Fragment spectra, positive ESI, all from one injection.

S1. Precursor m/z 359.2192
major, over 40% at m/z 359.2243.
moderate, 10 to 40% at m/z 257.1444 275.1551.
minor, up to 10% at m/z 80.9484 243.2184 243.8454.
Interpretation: Unknown. Elutes at 14.5 min. Energy setting: 32.

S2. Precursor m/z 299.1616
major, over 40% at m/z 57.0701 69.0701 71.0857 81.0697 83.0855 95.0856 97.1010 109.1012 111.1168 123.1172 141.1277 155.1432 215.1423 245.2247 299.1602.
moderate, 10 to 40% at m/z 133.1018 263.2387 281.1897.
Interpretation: The ion is C17H24NaO3+. This ion alone may not settle the call. (p = 0.92). Elutes at 14.5 min. Energy setting: 32.
Peaks: 57.0701: C4H9+; 69.0701: C5H9+; 71.0857: C5H11+; 81.0697: C6H9+; 83.0855: C6H11+; 95.0856: C7H11+; 97.1010: C7H13+; 109.1012: C8H13+; 111.1168: C8H15+; 123.1172: C9H15+; 133.1018: C10H13+; 141.1277: C9H17O+; 155.1432: C10H19O+; 215.1423: C15H19O+ loss of C2H5NaO2; 299.1602: C17H24NaO3+ precursor

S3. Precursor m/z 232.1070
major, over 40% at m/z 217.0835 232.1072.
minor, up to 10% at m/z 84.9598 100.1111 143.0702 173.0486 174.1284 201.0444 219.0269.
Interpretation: No annotation. Elutes at 14.6 min. Energy setting: 32.

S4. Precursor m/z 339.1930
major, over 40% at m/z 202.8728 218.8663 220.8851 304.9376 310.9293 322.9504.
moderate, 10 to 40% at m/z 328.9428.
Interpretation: No annotation. Elutes at 14.6 min. Energy setting: 32.

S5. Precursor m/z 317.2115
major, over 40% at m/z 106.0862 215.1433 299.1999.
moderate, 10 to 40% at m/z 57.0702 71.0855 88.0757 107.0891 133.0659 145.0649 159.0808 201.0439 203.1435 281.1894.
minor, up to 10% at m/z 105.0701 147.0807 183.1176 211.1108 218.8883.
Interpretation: The ion is C20H29O3+. (p = 1.00). Elutes at 14.6 min. Energy setting: 32.
Peaks: 57.0702: C4H9+; 71.0855: C5H11+; 105.0701: C8H9+; 133.0659: C9H9O+; 145.0649: C10H9O+; 147.0807: C10H11O+; 159.0808: C11H11O+; 183.1176: C14H15+; 203.1435: C14H19O+; 215.1433: C15H19O+; 281.1894: C20H25O+ loss of 2 H2O; 299.1999: C20H27O2+ loss of H2O
Structure candidates, most likely first: 15-deoxy-PGJ2, CCCCCC=CC=C1C(=O)C=CC1CC=CCCCC(=O)O as [M+H]+ 27%; delta-12-PGJ2 (LMFA03010020), CCCCCC(O)CC=C1C(=O)C=CC1CC=CCCCC(=O)O as [M+H-H2O]+ 11%; Prostaglandin E2, CCCCCC(O)C=CC1C(O)CC(=O)C1CC=CCCCC(=O)O as [M+H-2H2O]+ 9%; 15-deoxy-Delta(12,14)-prostaglandin A2, CCCCCC=CC=C1C=CC(=O)C1CC=CCCCC(=O)O as [M+H]+ 7%; none of these 46%

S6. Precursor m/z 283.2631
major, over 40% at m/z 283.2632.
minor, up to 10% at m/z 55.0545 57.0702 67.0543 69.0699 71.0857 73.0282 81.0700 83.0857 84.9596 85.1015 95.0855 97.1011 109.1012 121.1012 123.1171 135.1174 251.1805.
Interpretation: The ion is C18H35O2+. Possibly formed in the source. (p = 1.00). Elutes at 14.6 min. Energy setting: 32.
Peaks: 55.0545: C4H7+; 57.0702: C4H9+; 67.0543: C5H7+; 69.0699: C5H9+; 71.0857: C5H11+; 73.0282: C3H5O2+; 81.0700: C6H9+; 83.0857: C6H11+; 85.1015: C6H13+; 95.0855: C7H11+; 97.1011: C7H13+; 109.1012: C8H13+; 121.1012: C9H13+; 123.1171: C9H15+; 135.1174: C10H15+; 283.2632: C18H35O2+ precursor

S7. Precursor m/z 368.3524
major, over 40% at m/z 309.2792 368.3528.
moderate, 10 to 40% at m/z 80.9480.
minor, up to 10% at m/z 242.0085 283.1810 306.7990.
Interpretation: The ion is C23H46NO2+. (p = 0.98). Elutes at 14.7 min. Energy setting: 32.
Peaks: 309.2792: C20H37O2+ loss of C3H9N; 368.3528: C23H46NO2+ precursor

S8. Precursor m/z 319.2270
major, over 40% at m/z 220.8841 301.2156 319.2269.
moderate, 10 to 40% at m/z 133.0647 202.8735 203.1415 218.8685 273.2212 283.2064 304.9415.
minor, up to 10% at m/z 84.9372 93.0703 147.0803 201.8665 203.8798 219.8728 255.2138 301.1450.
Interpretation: The ion is C20H31O3+. (p = 1.00). Elutes at 14.7 min. Energy setting: 32.
Peaks: 93.0703: C7H9+; 133.0647: C9H9O+; 147.0803: C10H11O+; 273.2212: C19H29O+ loss of CH2O2; 283.2064: C20H27O+ loss of 2 H2O; 301.2156: C20H29O2+ loss of H2O; 319.2269: C20H31O3+ precursor
Structure candidates, most likely first: PGB1, CCCCCC(O)C=CC1=C(CCCCCCC(=O)O)C(=O)CC1 as [M+H-H2O]+ 46%; alprostadil, CCCCCC(O)C=CC1C(O)CC(=O)C1CCCCCCC(=O)O as [M+H-2H2O]+ 12%; CCCCCC(O)C=CC1=C(CCCCCCC(=O)O)CCC1=O as [M+H-H2O]+ 10%; CCCCCC1C(=O)C=CC1C=CC(O)CCCCCCC(=O)O as [M+H-H2O]+ 4%; CCCCCC1=C(C=CC(O)CCCCCCC(=O)O)C(=O)CC1 as [M+H-H2O]+ 3%; none of these 25%

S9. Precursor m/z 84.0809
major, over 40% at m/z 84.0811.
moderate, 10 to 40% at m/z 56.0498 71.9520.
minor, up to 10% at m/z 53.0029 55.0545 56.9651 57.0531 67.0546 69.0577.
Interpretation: The ion is C5H10N+. (p = 1.00). Elutes at 14.8 min. Energy setting: 32.
Peaks: 55.0545: C4H7+ loss of CH3N; 56.0498: C3H6N+ loss of C2H4; 67.0546: C5H7+ loss of NH3; 84.0811: C5H10N+ precursor
Structure candidates, most likely first: Prolinol, OCC1CCCN1 as [M+H-H2O]+ 19%; piperidin-3-ol, OC1CCCNC1 as [M+H-H2O]+ 10%; Tetrahydropyridine, C1=CNCCC1 as [M+H]+ 5%; none of these 66%

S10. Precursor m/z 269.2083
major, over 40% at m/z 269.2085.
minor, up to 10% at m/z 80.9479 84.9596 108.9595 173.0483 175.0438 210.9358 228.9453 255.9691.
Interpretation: Unassigned. Elutes at 14.8 min. Energy setting: 32.

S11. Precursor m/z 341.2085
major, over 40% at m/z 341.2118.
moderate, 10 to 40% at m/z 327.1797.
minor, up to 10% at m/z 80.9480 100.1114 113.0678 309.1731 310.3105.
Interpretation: Unassigned. Elutes at 14.8 min. Energy setting: 32.

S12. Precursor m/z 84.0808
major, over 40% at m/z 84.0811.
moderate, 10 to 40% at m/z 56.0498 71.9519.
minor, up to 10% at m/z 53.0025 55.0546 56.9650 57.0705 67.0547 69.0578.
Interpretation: The ion is C5H10N+. (p = 1.00). Elutes at 14.9 min. Energy setting: 32.
Peaks: 55.0546: C4H7+ loss of CH3N; 56.0498: C3H6N+ loss of C2H4; 67.0547: C5H7+ loss of NH3; 84.0811: C5H10N+ precursor
Structure candidates, most likely first: Prolinol, OCC1CCCN1 as [M+H-H2O]+ 19%; piperidin-3-ol, OC1CCCNC1 as [M+H-H2O]+ 10%; Tetrahydropyridine, C1=CNCCC1 as [M+H]+ 5%; none of these 66%

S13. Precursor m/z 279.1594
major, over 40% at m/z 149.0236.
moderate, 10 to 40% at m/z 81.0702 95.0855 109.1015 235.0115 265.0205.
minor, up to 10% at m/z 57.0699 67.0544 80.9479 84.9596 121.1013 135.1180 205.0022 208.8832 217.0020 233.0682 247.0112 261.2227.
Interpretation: The ion is C16H23O4+. (p = 0.99). Elutes at 14.9 min. Energy setting: 32.
Peaks: 57.0699: C4H9+; 67.0544: C5H7+; 81.0702: C6H9+; 95.0855: C7H11+; 109.1015: C8H13+; 121.1013: C9H13+; 149.0236: C8H5O3+
Structure candidates for C16H22O4 [M+H]+, most likely first: Dibutyl phthalate, CCCCOC(=O)c1ccccc1C(=O)OCCCC 10%; Diisobutyl phthalate, CC(C)COC(=O)c1ccccc1C(=O)OCC(C)C 5%; Octyl hydrogen phthalate, CCCCCCCCOC(=O)c1ccccc1C(=O)O 3%; none of these 82%

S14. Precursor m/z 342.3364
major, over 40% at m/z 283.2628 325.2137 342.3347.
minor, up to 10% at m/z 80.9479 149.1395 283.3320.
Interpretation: No confident match or formula. Elutes at 14.9 min. Energy setting: 32.

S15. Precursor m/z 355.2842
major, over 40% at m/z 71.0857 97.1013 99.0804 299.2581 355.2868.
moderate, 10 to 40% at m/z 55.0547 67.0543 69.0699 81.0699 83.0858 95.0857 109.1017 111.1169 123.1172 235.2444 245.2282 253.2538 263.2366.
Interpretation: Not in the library, but it fragments like MG 18:3 offset by +2.0157 = +H2. (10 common, 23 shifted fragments) So [M+H]+ of C21H38O4. The formula is firmer than the structure. Elutes at 14.9 min. Energy setting: 32.
Peaks: 55.0547: C4H7+; 67.0543: C5H7+; 69.0699: C5H9+; 71.0857: C5H11+; 81.0699: C6H9+; 83.0858: C6H11+; 95.0857: C7H11+; 97.1013: C7H13+; 99.0804: C6H11O+; 109.1017: C8H13+; 111.1169: C8H15+; 123.1172: C9H15+; 263.2366: C18H31O+ loss of C3H8O3; 355.2868: C21H39O4+ precursor

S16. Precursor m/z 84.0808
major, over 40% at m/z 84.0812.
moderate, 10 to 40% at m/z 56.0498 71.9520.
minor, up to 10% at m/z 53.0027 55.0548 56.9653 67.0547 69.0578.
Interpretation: The ion is C5H10N+. (p = 1.00). Elutes at 15.0 min. Energy setting: 32.
Peaks: 55.0548: C4H7+ loss of CH3N; 56.0498: C3H6N+ loss of C2H4; 67.0547: C5H7+ loss of NH3; 84.0812: C5H10N+ precursor
Structure candidates, most likely first: Prolinol, OCC1CCCN1 as [M+H-H2O]+ 19%; piperidin-3-ol, OC1CCCNC1 as [M+H-H2O]+ 10%; Tetrahydropyridine, C1=CNCCC1 as [M+H]+ 5%; none of these 66%

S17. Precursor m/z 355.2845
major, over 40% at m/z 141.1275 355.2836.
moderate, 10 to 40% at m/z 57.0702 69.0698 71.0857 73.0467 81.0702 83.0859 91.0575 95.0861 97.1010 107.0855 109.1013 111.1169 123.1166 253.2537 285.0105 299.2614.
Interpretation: The ion is C21H39O4+. (p = 0.99). Elutes at 15.0 min. Energy setting: 32.
Peaks: 57.0702: C4H9+; 69.0698: C5H9+; 71.0857: C5H11+; 81.0702: C6H9+; 83.0859: C6H11+; 95.0861: C7H11+; 97.1010: C7H13+; 107.0855: C8H11+; 109.1013: C8H13+; 111.1169: C8H15+; 123.1166: C9H15+; 141.1275: C9H17O+; 253.2537: C17H33O+; 355.2836: C21H39O4+ precursor

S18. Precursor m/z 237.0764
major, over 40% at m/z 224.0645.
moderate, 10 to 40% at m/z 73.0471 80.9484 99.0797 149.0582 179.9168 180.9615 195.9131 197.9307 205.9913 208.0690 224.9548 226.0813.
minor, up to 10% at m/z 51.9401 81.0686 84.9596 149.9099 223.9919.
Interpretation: Not annotated. Elutes at 15.0 min. Energy setting: 32.

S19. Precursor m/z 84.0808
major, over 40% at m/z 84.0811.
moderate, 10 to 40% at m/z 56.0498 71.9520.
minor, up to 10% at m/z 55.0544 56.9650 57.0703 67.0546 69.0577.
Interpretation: The ion is C5H10N+. (p = 1.00). Elutes at 15.1 min. Energy setting: 32.
Peaks: 55.0544: C4H7+ loss of CH3N; 56.0498: C3H6N+ loss of C2H4; 67.0546: C5H7+ loss of NH3; 84.0811: C5H10N+ precursor
Structure candidates, most likely first: Prolinol, OCC1CCCN1 as [M+H-H2O]+ 19%; piperidin-3-ol, OC1CCCNC1 as [M+H-H2O]+ 10%; Tetrahydropyridine, C1=CNCCC1 as [M+H]+ 5%; none of these 66%

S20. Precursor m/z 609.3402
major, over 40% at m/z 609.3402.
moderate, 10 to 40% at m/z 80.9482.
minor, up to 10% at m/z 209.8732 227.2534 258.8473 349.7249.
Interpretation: Unknown. Elutes at 15.1 min. Energy setting: 32.

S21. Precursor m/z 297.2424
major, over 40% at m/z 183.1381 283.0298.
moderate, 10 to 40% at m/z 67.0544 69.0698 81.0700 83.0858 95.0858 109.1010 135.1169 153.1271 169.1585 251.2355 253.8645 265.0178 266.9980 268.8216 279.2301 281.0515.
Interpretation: The ion is C18H33O3+. (p = 1.00). Elutes at 15.1 min. Energy setting: 32.
Peaks: 67.0544: C5H7+; 69.0698: C5H9+; 81.0700: C6H9+; 83.0858: C6H11+; 95.0858: C7H11+; 109.1010: C8H13+; 135.1169: C10H15+; 153.1271: C10H17O+; 169.1585: C11H21O+; 183.1381: C11H19O2+

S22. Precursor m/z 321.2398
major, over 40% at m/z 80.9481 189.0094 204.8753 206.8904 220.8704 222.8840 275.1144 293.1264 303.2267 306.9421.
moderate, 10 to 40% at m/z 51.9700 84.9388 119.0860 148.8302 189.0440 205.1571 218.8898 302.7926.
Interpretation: No confident match or formula. Elutes at 15.2 min. Energy setting: 32.

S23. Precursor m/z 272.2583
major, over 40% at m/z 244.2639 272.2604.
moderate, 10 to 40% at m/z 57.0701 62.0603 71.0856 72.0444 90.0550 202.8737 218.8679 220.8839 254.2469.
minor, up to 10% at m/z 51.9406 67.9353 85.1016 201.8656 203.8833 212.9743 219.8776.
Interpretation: Lipid: NAE 14:0 (C16H33NO2, [M+H]+). Elutes at 15.2 min. Energy setting: 32.
Peaks: 57.0701: C4H9+; 62.0603: C2H8NO+; 71.0856: C5H11+; 72.0444: C3H6NO+; 85.1016: C6H13+; 90.0550: C3H8NO2+; 244.2639: C15H34NO+ loss of CO; 272.2604: C16H34NO2+ precursor

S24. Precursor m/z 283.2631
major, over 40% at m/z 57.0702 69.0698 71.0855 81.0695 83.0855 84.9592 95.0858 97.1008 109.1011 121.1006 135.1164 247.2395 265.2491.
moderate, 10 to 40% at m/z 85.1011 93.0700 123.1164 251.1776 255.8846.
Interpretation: The ion is C18H35O2+. Possibly formed in the source. (p = 1.00). Elutes at 15.2 min. Energy setting: 32.
Peaks: 57.0702: C4H9+; 69.0698: C5H9+; 71.0855: C5H11+; 81.0695: C6H9+; 83.0855: C6H11+; 85.1011: C6H13+; 93.0700: C7H9+; 95.0858: C7H11+; 97.1008: C7H13+; 109.1011: C8H13+; 121.1006: C9H13+; 123.1164: C9H15+; 135.1164: C10H15+

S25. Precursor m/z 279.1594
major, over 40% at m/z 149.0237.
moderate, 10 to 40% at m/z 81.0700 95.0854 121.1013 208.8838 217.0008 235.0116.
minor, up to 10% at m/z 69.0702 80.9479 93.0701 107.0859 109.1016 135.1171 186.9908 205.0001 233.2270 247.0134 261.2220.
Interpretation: The ion is C16H23O4+. Class: Benzene and substituted derivatives. (p = 0.99). Elutes at 15.2 min. Energy setting: 32.
Peaks: 69.0702: C5H9+; 81.0700: C6H9+; 93.0701: C7H9+; 95.0854: C7H11+; 107.0859: C8H11+; 109.1016: C8H13+; 121.1013: C9H13+; 135.1171: C10H15+; 149.0237: C8H5O3+
Structure candidates for C16H22O4 [M+H]+, most likely first: Dibutyl phthalate, CCCCOC(=O)c1ccccc1C(=O)OCCCC 7%; Diisobutyl phthalate, CC(C)COC(=O)c1ccccc1C(=O)OCC(C)C 4%; none of these 89%

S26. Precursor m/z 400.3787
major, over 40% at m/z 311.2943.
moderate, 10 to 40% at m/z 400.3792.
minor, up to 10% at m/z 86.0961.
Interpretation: C24H50NO3+; most likely C24H50NO3 as [M]+. No structure assigned. (p = 0.83). Elutes at 15.2 min. Energy setting: 32.
Peaks: 311.2943: C20H39O2+ loss of C4H11NO; 400.3792: C24H50NO3+ precursor
Structure candidates for C24H50NO3 [M]+, most likely first: 2-hydroxyethyl-dimethyl-(2-octadecanoyloxyethyl)azanium, CCCCCCCCCCCCCCCCCC(=O)OCC[N+](C)(C)CCO 49%; none of these 51%

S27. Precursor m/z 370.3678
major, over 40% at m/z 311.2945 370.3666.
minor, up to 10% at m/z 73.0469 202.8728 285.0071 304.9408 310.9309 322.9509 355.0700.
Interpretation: C23H48NO2+; most likely C23H48NO2 as [M]+. No structure assigned. Class: Organonitrogen compounds. (p = 0.98). Elutes at 15.2 min. Energy setting: 32.
Peaks: 311.2945: C20H39O2+ loss of C3H9N; 370.3666: C23H48NO2+ precursor
Structure candidates for C23H48NO2 [M]+, most likely first: Choline stearate, CCCCCCCCCCCCCCCCCC(=O)OCC[N+](C)(C)C 62%; none of these 38%

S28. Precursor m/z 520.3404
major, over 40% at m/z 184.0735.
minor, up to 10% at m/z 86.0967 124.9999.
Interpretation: C26H51NO7P+; most likely C26H50NO7P as [M+H]+. No structure assigned. (p = 0.92). Elutes at 15.3 min. Energy setting: 32.
Peaks: 86.0967: C5H12N+; 124.9999: C2H6O4P+; 184.0735: C5H15NO4P+

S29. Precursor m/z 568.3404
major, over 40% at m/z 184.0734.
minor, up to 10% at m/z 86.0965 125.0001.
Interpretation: The ion is C30H51NO7P+. Class: Glycerophospholipids. (p = 0.98). Elutes at 15.3 min. Energy setting: 32.
Peaks: 86.0965: C5H12N+; 125.0001: C2H6O4P+; 184.0734: C5H15NO4P+

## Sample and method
Organism: Homo sapiens
Instrument: Thermo Q Exactive HF-X Orbitrap
Clinical group: normal semen quality
Material: seminal plasma
Birth outcome: Live birth
This injection: seminal quality: NSQ; chromatography: Reversed phase; Acquity UPLC HSS T3 C18 (100 x 2.1mm, 1.8um)
Project: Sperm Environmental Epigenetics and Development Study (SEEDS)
